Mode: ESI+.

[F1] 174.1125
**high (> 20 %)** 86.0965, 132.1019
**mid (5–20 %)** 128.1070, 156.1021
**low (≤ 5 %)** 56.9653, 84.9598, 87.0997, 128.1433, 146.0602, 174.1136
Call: [M+H]+ of N-acetyl-l-leucine (C8H15NO3); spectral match. CC(=O)NC(CC(C)C)C(=O)O Could also be N-Acetyl-D-allo-isoleucine (CCC(C)C(NC(C)=O)C(=O)O). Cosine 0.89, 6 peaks. Eluted at 133 s.
Peaks:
- m/z 174.1136 C8H16NO3+ precursor
- m/z 156.1021 C8H14NO2+ (loss of H2O)
- m/z 132.1019 C6H14NO2+ (loss of C2H2O)
- m/z 128.1070 C7H14NO+ (loss of CH2O2)
- m/z 86.0965 C5H12N+ (loss of C3H4O3)

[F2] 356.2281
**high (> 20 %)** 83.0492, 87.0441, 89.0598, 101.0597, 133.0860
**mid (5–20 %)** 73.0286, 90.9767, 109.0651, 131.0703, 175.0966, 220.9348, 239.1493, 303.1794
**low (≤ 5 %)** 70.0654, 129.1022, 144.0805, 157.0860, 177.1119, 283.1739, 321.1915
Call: Likely formula C15H30O8 ([M+NH4]+, ion C15H34NO8+). Estimated probability 0.96. Eluted at 139 s.
Peaks:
- m/z 303.1794 C15H27O6+ (loss of 2 H2O + NH3)
- m/z 239.1493 C10H23O6+
- m/z 177.1119 C8H17O4+
- m/z 175.0966 C8H15O4+
- m/z 131.0703 C6H11O3+
- m/z 109.0651 C7H9O+
- m/z 101.0597 C5H9O2+
- m/z 89.0598 C4H9O2+
- m/z 87.0441 C4H7O2+
- m/z 83.0492 C5H7O+
- m/z 73.0286 C3H5O2+

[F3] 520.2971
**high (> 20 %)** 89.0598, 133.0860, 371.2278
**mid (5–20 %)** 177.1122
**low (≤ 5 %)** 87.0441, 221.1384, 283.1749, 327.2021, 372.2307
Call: Likely formula C21H42O13 ([M+NH4]+, ion C21H46NO13+). Class: Organooxygen compounds. Estimated probability 0.93. Eluted at 148 s.
Peaks:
- m/z 371.2278 C16H35O9+
- m/z 177.1122 C8H17O4+
- m/z 89.0598 C4H9O2+
- m/z 87.0441 C4H7O2+
Possible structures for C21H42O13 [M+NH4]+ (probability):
- OCCOCCOCCOCCOCCOCCOCCOCCOC1OCC(O)C(O)C1O (in silico) 0.10
- OCCOCCOCCOCCOCCOCCOCCOCCOC1OC(CO)C(O)C1O (in silico) 0.05
- other 0.85

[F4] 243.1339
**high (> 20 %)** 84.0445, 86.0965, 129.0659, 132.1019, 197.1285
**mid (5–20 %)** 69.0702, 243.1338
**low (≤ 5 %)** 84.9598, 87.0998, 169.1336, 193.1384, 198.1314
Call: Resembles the [M+H]+ spectrum of Pyroglutamylvaline (CC(C)C(NC(=O)C1CCC(=O)N1)C(=O)O, m/z 229.1183); the precursor differs by +CH2. Formula C11H18N2O4, [M+H]+. Most simply one more CH2 (methylated form or homolog), position undetermined. The formula is firmer than the structure. Eluted at 115 s.
Peaks:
- m/z 243.1338 C11H19N2O4+ precursor
- m/z 197.1285 C10H17N2O2+ (loss of CH2O2)
- m/z 169.1336 C9H17N2O+ (loss of C2H2O3)
- m/z 132.1019 C6H14NO2+
- m/z 129.0659 C5H9N2O2+
- m/z 86.0965 C5H12N+
- m/z 84.0445 C4H6NO+
- m/z 69.0702 C5H9+

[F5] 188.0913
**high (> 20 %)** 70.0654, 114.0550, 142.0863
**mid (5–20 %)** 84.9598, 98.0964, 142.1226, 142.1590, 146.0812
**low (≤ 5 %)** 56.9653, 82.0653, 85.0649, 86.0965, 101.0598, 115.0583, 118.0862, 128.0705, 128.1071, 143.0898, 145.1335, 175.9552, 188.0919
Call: Likely formula C8H13NO4 ([M+H]+, ion C8H14NO4+). Class: Carboxylic acids and derivatives. Estimated probability 0.98. Eluted at 143 s.
Peaks:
- m/z 188.0919 C8H14NO4+ precursor
- m/z 146.0812 C6H12NO3+ (loss of C2H2O)
- m/z 142.0863 C7H12NO2+ (loss of CH2O2)
- m/z 114.0550 C5H8NO2+ (loss of C3H6O2)
- m/z 98.0964 C6H12N+ (loss of C2H2O4)
- m/z 70.0654 C4H8N+

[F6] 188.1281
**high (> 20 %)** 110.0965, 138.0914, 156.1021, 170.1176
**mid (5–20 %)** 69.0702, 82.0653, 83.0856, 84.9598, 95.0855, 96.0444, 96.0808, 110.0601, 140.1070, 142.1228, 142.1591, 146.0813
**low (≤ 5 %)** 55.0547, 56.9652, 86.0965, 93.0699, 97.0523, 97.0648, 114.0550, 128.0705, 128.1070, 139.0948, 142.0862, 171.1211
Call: Likely formula C9H17NO3 ([M+H]+, ion C9H18NO3+). Estimated probability 0.98. Eluted at 148 s.
Peaks:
- m/z 170.1176 C9H16NO2+ (loss of H2O)
- m/z 156.1021 C8H14NO2+ (loss of CH4O)
- m/z 146.0813 C6H12NO3+ (loss of C3H6)
- m/z 142.1228 C8H16NO+ (loss of CH2O2)
- m/z 140.1070 C8H14NO+ (loss of CH4O2)
- m/z 138.0914 C8H12NO+ (loss of CH6O2)
- m/z 110.0965 C7H12N+ (loss of C2H6O3)
- m/z 110.0601 C6H8NO+ (loss of C3H10O2)
- m/z 96.0808 C6H10N+ (loss of C3H8O3)
- m/z 96.0444 C5H6NO+ (loss of C4H12O2)
- m/z 95.0855 C7H11+ (loss of C2H7NO3)
- m/z 83.0856 C6H11+
- m/z 82.0653 C5H8N+
- m/z 69.0702 C5H9+

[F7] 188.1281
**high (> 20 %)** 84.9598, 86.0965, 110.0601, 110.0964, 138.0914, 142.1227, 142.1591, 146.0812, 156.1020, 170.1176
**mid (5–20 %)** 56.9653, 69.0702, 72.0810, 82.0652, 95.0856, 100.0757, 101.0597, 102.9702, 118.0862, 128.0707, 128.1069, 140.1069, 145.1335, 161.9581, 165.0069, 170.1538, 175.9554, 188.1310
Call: Ion formula C9H18NO3+; adduct and structure open. Estimated probability 0.99. Eluted at 118 s.
Peaks:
- m/z 170.1176 C9H16NO2+ (loss of H2O)
- m/z 156.1020 C8H14NO2+ (loss of CH4O)
- m/z 146.0812 C6H12NO3+ (loss of C3H6)
- m/z 142.1227 C8H16NO+ (loss of CH2O2)
- m/z 140.1069 C8H14NO+ (loss of CH4O2)
- m/z 138.0914 C8H12NO+ (loss of CH6O2)
- m/z 128.1069 C7H14NO+ (loss of C2H4O2)
- m/z 128.0707 C6H10NO2+ (loss of C3H8O)
- m/z 118.0862 C5H12NO2+ (loss of C4H6O)
- m/z 110.0964 C7H12N+ (loss of C2H6O3)
- m/z 110.0601 C6H8NO+ (loss of C3H10O2)
- m/z 101.0597 C5H9O2+ (loss of C4H9NO)
- m/z 100.0757 C5H10NO+ (loss of C4H8O2)
- m/z 95.0856 C7H11+ (loss of C2H7NO3)
- m/z 86.0965 C5H12N+
- m/z 82.0652 C5H8N+
- m/z 72.0810 C4H10N+
- m/z 69.0702 C5H9+

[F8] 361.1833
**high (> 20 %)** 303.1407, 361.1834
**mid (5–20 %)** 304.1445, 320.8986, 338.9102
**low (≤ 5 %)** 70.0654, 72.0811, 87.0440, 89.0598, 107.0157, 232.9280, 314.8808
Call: Likely formula C15H30O8 ([M+Na]+, ion C15H30NaO8+). Another ion of the same compound would help confirm this. Estimated probability 0.90. Eluted at 139 s.
Peaks:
- m/z 361.1834 C15H30NaO8+ precursor
- m/z 303.1407 C12H24NaO7+ (loss of C3H6O)

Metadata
Sample origin: Homo sapiens
Instrument: Q Exactive
Study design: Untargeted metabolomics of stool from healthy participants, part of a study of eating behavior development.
Sample metadata: clinical group: healthy; method: C18 RP-UHPLC, Q Exactive, positive mode; material: stool; extract: ethanol-water (9:1)
Project: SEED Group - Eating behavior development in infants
